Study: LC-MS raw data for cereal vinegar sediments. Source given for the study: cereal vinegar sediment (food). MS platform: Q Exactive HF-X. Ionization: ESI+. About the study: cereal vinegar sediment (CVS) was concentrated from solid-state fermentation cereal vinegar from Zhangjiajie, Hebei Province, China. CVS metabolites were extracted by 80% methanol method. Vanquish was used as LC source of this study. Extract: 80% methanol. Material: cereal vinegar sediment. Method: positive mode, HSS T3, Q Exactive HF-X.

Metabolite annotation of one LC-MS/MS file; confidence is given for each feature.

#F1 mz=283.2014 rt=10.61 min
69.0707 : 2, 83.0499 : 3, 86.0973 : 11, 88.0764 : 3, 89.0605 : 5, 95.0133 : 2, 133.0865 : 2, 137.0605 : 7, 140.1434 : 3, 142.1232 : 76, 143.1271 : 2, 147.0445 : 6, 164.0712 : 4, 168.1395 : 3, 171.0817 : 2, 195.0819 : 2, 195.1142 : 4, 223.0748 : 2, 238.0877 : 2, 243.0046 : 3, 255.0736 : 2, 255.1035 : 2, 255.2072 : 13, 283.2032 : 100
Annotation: C15H27N2O3+; most likely C15H26N2O3 as [M+H]+. No structure assigned. Likely class: Carboxylic acids and derivatives.
Assigned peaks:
  m/z 86.0973 C5H12N+
  m/z 137.0605 C8H9O2+
  m/z 142.1232 C8H16NO+
  m/z 147.0445 C9H7O2+
  m/z 195.1142 C10H15N2O2+
  m/z 255.2072 C14H27N2O2+
  m/z 283.2032 precursor
Chance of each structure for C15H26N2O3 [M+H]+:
  CCC(C)C1NC(=O)C(C(C)C)N(C2CCOC2)C1=O: 0.20
  CC(C)CC1NC(=O)C(C(C)C)N(C2CCOC2)C1=O: 0.05
  CC(C)C1C(=O)NC(C(C)(C)C)C(=O)N1C1CCOC1: 0.03
  something else: 0.72

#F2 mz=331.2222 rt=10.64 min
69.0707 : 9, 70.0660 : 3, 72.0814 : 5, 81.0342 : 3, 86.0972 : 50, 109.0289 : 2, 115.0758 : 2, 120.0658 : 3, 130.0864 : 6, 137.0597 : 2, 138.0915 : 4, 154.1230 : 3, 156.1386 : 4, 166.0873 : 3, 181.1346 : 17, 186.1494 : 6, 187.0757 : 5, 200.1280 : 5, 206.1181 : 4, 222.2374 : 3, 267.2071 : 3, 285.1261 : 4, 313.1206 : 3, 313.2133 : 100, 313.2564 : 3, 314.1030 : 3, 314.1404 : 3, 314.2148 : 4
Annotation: C16H31N2O5+; most likely C16H30N2O5 as [M+H]+. No structure assigned.
Assigned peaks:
  m/z 69.0707 C5H9+
  m/z 72.0814 C4H10N+
  m/z 86.0972 C5H12N+
  m/z 130.0864 C6H12NO2+
  m/z 138.0915 C8H12NO+
  m/z 181.1346 C10H17N2O+
  m/z 186.1494 C10H20NO2+
  m/z 313.2133 C16H29N2O4+

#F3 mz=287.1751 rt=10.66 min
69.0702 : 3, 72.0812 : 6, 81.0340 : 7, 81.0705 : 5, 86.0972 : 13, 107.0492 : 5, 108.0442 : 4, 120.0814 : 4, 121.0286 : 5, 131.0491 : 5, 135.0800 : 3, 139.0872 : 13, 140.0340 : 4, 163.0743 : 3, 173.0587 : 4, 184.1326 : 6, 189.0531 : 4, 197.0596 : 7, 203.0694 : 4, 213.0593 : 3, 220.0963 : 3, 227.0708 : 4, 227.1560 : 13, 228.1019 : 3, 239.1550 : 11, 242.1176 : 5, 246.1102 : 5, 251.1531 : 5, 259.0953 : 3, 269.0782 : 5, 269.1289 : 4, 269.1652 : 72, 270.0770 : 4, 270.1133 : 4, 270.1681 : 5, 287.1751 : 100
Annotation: Best ion formula, uncertain: C17H23N2O2+.
Assigned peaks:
  m/z 69.0702 C5H9+
  m/z 72.0812 C4H10N+
  m/z 81.0340 C5H5O+
  m/z 81.0705 C6H9+
  m/z 86.0972 C5H12N+
  m/z 107.0492 C7H7O+
  m/z 108.0442 C6H6NO+
  m/z 120.0814 C8H10N+
  m/z 121.0286 C7H5O2+
  m/z 131.0491 C9H7O+
  m/z 139.0872 C7H11N2O+
  m/z 227.1560 C15H19N2+
  m/z 239.1550 C16H19N2+
  m/z 269.1652 C17H21N2O+
  m/z 287.1751 precursor

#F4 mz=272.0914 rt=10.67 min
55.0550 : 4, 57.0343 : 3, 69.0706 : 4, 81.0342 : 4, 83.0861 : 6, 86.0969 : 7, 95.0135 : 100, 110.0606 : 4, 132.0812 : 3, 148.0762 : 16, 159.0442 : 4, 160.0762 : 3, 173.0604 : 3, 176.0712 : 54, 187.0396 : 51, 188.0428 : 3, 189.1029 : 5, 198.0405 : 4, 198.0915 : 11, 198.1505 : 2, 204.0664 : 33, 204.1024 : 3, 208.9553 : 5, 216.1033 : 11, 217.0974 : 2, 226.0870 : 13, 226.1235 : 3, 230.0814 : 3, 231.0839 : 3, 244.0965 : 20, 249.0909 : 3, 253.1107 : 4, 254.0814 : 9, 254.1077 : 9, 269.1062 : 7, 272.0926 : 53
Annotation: The ion is C15H14NO4+.
Assigned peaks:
  m/z 55.0550 C4H7+
  m/z 81.0342 C5H5O+
  m/z 95.0135 C5H3O2+
  m/z 110.0606 C6H8NO+
  m/z 148.0762 C9H10NO+
  m/z 176.0712 C10H10NO2+
  m/z 187.0396 C11H7O3+
  m/z 198.0915 C13H12NO+
  m/z 204.0664 C11H10NO3+
  m/z 216.1033 C13H14NO2+
  m/z 226.0870 C14H12NO2+
  m/z 254.0814 C15H12NO3+
  m/z 272.0926 precursor

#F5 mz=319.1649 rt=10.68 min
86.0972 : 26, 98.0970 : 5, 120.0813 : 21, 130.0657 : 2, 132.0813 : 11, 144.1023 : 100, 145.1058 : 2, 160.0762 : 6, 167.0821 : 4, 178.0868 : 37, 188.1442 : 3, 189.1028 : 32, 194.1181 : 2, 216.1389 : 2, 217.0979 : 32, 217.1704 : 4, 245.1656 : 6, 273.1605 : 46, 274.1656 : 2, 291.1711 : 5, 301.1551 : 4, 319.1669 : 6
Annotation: C17H23N2O4+; most likely C17H22N2O4 as [M+H]+. No structure assigned. Likely class: Carboxylic acids and derivatives.
Assigned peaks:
  m/z 86.0972 C5H12N+
  m/z 98.0970 C6H12N+
  m/z 120.0813 C8H10N+
  m/z 132.0813 C9H10N+
  m/z 144.1023 C7H14NO2+
  m/z 160.0762 C10H10NO+
  m/z 178.0868 C10H12NO2+
  m/z 189.1028 C11H13N2O+
  m/z 217.0979 C12H13N2O2+
  m/z 217.1704 C14H21N2+
  m/z 245.1656 C15H21N2O+
  m/z 273.1605 C16H21N2O2+
  m/z 291.1711 C16H23N2O3+
  m/z 319.1669 precursor
